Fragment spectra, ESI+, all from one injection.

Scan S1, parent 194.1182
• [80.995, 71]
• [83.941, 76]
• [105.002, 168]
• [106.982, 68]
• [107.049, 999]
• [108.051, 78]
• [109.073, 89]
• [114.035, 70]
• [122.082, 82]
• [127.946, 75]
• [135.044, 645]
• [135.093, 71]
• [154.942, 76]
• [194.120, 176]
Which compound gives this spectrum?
Composition C11H16NO2+; not identified further. Estimated probability 0.95. Retention time: 1.6 min.
Annotated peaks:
194.120 C11H16NO2+ precursor
135.044 C8H7O2+
107.049 C7H7O+

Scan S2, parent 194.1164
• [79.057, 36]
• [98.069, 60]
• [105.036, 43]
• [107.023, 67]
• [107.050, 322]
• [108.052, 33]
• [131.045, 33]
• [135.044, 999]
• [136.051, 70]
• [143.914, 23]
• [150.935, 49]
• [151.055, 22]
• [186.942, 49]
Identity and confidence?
Composition C11H16NO2+; not identified further. Estimated probability 0.99. Retention time: 4.3 min.
Annotated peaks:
135.044 C8H7O2+

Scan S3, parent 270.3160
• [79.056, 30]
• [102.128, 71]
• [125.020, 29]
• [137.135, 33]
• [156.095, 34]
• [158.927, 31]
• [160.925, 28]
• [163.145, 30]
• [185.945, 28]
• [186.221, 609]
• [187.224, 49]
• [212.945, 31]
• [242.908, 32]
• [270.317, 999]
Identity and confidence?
Composition C18H40N+; not identified further. Class: Organonitrogen compounds. Estimated probability 0.99. Retention time: 5.2 min.
Annotated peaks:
270.317 C18H40N+ precursor
186.221 C12H28N+
102.128 C6H16N+

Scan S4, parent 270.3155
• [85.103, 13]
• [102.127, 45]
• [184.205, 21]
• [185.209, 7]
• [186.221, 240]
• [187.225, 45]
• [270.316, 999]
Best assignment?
Composition C18H40N+; not identified further. Estimated probability 1.00. Retention time: 5.4 min.
Annotated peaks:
270.316 C18H40N+ precursor
186.221 C12H28N+
184.205 C12H26N+
102.127 C6H16N+

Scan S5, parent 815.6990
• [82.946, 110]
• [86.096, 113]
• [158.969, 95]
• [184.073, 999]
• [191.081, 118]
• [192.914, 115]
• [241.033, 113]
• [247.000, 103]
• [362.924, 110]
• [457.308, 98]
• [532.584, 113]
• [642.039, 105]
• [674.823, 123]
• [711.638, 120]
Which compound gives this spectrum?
sphingomyelin; SM 42:1;O2; C47H95N2O6P; [M+H]+. Retention time: 5.6 min.
Annotated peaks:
532.584 C37H74N+
191.081 C10H11N2O2+
184.073 C5H15NO4P+
86.096 C5H12N+

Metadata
Mass spectrometer: maXis
Run type: blank
Method: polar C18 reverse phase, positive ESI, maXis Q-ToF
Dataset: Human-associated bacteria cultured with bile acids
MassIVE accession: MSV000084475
